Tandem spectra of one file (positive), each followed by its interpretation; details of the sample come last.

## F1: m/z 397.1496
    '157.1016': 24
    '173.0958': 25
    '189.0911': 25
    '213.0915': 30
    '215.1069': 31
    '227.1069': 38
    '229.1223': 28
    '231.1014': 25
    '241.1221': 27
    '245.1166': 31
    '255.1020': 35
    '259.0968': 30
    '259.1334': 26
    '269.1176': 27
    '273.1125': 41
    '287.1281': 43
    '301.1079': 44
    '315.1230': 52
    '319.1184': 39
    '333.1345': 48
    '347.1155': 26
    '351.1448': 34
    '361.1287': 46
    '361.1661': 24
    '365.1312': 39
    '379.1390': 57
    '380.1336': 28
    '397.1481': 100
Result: Ion formula C19H25O9+; adduct and structure open. Retention time: 280 s.
Fragment ions: 397.1481: precursor; 379.1390: C19H23O8+ loss of H2O; 361.1287: C19H21O7+ loss of 2 H2O; 351.1448: C18H23O7+ loss of CH2O2; 333.1345: C18H21O6+ loss of CH2O2 + H2O; 319.1184: C17H19O6+ loss of C2H6O3; 315.1230: C18H19O5+ loss of CH6O4; 301.1079: C17H17O5+ loss of C2H8O4; 287.1281: C17H19O4+; 273.1125: C16H17O4+; 269.1176: C17H17O3+; 259.1334: C16H19O3+; 259.0968: C15H15O4+; 255.1020: C16H15O3+; 245.1166: C15H17O3+; 241.1221: C16H17O2+; 231.1014: C14H15O3+; 229.1223: C15H17O2+; 227.1069: C15H15O2+; 215.1069: C14H15O2+; 213.0915: C14H13O2+; 189.0911: C12H13O2+; 173.0958: C12H13O+; 157.1016: C12H13+

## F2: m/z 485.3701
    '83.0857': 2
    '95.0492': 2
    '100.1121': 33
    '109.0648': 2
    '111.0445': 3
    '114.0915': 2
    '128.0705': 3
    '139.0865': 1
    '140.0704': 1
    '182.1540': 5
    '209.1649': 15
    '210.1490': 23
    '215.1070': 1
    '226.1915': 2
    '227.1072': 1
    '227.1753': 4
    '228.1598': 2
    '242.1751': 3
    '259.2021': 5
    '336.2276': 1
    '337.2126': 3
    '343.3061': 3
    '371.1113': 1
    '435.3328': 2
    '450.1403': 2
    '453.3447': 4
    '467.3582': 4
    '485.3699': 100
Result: Ion C25H49N4O5+, likely [M+H]+ of C25H48N4O5; structure open. Likely class: Carboxylic acids and derivatives. Retention time: 279 s.
Fragment ions: 485.3699: precursor; 467.3582: C25H47N4O4+ loss of H2O; 453.3447: C24H45N4O4+ loss of CH4O; 435.3328: C24H43N4O3+ loss of CH6O2; 343.3061: C18H39N4O2+; 259.2021: C13H27N2O3+; 242.1751: C13H24NO3+; 228.1598: C12H22NO3+; 227.1753: C12H23N2O2+; 227.1072: C15H15O2+; 226.1915: C12H24N3O+; 215.1070: C14H15O2+; 210.1490: C12H20NO2+; 209.1649: C12H21N2O+; 182.1540: C11H20NO+; 128.0705: C6H10NO2+; 114.0915: C6H12NO+; 111.0445: C6H7O2+; 109.0648: C7H9O+; 100.1121: C6H14N+; 95.0492: C6H7O+; 83.0857: C6H11+

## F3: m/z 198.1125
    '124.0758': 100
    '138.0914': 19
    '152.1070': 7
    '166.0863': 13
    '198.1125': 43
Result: Ion C10H16NO3+, likely [M+H]+ of C10H15NO3; structure open. Retention time: 302 s.
Fragment ions: 198.1125: precursor; 166.0863: C9H12NO2+ loss of CH4O; 152.1070: C9H14NO+ loss of CH2O2; 138.0914: C8H12NO+ loss of C2H4O2; 124.0758: C7H10NO+ loss of C3H6O2

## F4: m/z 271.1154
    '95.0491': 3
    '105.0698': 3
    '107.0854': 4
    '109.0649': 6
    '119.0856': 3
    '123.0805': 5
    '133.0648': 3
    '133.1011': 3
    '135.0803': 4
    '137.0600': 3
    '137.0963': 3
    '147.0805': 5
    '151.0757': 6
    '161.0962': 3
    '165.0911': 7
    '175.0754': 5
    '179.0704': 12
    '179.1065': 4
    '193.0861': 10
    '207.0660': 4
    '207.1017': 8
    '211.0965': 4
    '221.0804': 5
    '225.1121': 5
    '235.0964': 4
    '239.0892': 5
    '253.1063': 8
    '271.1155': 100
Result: Ion C11H20NaO6+, likely [M+Na]+ of C11H20O6; structure open. Another ion of the same compound would help confirm this. Retention time: 289 s.
Fragment ions: 271.1155: precursor; 239.0892: C10H16NaO5+ loss of CH4O; 211.0965: C11H15O4+ loss of H5NaO2; 193.0861: C11H13O3+ loss of H7NaO3; 179.1065: C11H15O2+ loss of H5NaO4; 179.0704: C10H11O3+ loss of CH9NaO3; 175.0754: C11H11O2+ loss of H9NaO4; 165.0911: C10H13O2+; 151.0757: C9H11O2+; 147.0805: C10H11O+; 137.0963: C9H13O+; 137.0600: C8H9O2+; 135.0803: C9H11O+; 133.1011: C10H13+; 133.0648: C9H9O+; 123.0805: C8H11O+; 119.0856: C9H11+; 109.0649: C7H9O+; 107.0854: C8H11+; 105.0698: C8H9+; 95.0491: C6H7O+

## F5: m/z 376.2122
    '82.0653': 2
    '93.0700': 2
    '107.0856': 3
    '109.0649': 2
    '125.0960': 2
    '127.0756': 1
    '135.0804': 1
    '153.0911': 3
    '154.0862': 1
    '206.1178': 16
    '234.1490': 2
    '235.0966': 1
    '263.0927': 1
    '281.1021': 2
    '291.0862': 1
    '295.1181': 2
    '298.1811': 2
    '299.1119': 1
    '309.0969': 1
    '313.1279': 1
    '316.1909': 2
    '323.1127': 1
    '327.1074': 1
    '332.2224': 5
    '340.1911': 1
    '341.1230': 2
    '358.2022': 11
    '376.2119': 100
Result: Ion C21H30NO5+, likely [M+H]+ of C21H29NO5; structure open. Retention time: 301 s.
Fragment ions: 376.2119: precursor; 358.2022: C21H28NO4+ loss of H2O; 340.1911: C21H26NO3+ loss of 2 H2O; 332.2224: C20H30NO3+ loss of CO2; 316.1909: C19H26NO3+ loss of C2H4O2; 298.1811: C19H24NO2+ loss of C2H6O3; 235.0966: C13H15O4+; 234.1490: C14H20NO2+; 206.1178: C12H16NO2+; 154.0862: C8H12NO2+; 153.0911: C9H13O2+; 135.0804: C9H11O+; 127.0756: C7H11O2+; 125.0960: C8H13O+; 109.0649: C7H9O+; 107.0856: C8H11+; 93.0700: C7H9+; 82.0653: C5H8N+

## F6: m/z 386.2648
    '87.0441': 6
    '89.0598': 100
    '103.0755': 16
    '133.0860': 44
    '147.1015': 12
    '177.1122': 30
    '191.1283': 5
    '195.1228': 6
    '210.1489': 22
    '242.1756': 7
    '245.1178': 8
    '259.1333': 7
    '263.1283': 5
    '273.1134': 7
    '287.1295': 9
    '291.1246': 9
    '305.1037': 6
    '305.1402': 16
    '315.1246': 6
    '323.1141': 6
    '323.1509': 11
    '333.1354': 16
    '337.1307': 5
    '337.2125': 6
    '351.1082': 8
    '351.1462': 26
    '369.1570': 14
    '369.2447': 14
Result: Ion formula C19H36N3O5+; adduct and structure open. Retention time: 289 s.
Fragment ions: 337.2125: C18H29N2O4+ loss of CH7NO; 242.1756: C13H24NO3+; 210.1489: C12H20NO2+; 195.1228: C8H19O5+; 191.1283: C9H19O4+; 147.1015: C7H15O3+; 103.0755: C5H11O2+; 87.0441: C4H7O2+

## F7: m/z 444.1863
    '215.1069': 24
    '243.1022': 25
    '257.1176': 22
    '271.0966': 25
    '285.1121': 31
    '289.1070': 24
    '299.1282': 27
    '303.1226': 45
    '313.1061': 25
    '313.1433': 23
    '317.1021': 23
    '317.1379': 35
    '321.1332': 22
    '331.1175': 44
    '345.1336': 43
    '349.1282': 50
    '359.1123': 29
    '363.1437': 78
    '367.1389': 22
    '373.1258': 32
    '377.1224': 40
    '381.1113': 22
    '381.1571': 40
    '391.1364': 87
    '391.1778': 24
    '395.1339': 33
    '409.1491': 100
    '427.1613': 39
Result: Ion C20H30NO10+, likely [M+NH4]+ of C20H26O10; structure open. Retention time: 290 s.
Fragment ions: 427.1613: C20H27O10+ loss of NH3; 409.1491: C20H25O9+ loss of H2O + NH3; 395.1339: C19H23O9+ loss of CH7NO; 377.1224: C19H21O8+ loss of CH9NO2; 367.1389: C18H23O8+ loss of C2H7NO2; 363.1437: C19H23O7+ loss of CH7NO3; 359.1123: C19H19O7+ loss of CH11NO3; 349.1282: C18H21O7+ loss of C2H9NO3; 345.1336: C19H21O6+ loss of CH9NO4; 331.1175: C18H19O6+; 321.1332: C17H21O6+; 317.1379: C18H21O5+; 317.1021: C17H17O6+; 313.1433: C19H21O4+; 303.1226: C17H19O5+; 299.1282: C18H19O4+; 285.1121: C17H17O4+; 243.1022: C15H15O3+; 215.1069: C14H15O2+

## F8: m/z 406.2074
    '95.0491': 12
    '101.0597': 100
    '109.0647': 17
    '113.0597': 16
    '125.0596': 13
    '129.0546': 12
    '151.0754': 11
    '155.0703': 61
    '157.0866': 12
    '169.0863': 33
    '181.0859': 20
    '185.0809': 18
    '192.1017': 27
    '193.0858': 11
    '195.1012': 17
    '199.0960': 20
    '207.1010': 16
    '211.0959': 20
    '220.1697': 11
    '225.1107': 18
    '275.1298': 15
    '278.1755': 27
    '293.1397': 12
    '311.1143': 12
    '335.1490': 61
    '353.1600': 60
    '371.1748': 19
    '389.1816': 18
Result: Ion formula C18H32NO9+; adduct and structure open. Retention time: 288 s.
Fragment ions: 389.1816: C18H29O9+ loss of NH3; 353.1600: C18H25O7+ loss of 2 H2O + NH3; 335.1490: C18H23O6+ loss of H9NO3; 278.1755: C16H24NO3+; 220.1697: C14H22NO+; 211.0959: C11H15O4+; 207.1010: C12H15O3+; 199.0960: C10H15O4+; 195.1012: C11H15O3+; 193.0858: C11H13O3+; 192.1017: C11H14NO2+; 185.0809: C9H13O4+; 181.0859: C10H13O3+; 169.0863: C9H13O3+; 157.0866: C8H13O3+; 155.0703: C8H11O3+; 151.0754: C9H11O2+; 129.0546: C6H9O3+; 125.0596: C7H9O2+; 113.0597: C6H9O2+; 109.0647: C7H9O+; 101.0597: C5H9O2+; 95.0491: C6H7O+

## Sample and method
Source given for the study: environmental samples
Mass spectrometer: Q Exactive
Study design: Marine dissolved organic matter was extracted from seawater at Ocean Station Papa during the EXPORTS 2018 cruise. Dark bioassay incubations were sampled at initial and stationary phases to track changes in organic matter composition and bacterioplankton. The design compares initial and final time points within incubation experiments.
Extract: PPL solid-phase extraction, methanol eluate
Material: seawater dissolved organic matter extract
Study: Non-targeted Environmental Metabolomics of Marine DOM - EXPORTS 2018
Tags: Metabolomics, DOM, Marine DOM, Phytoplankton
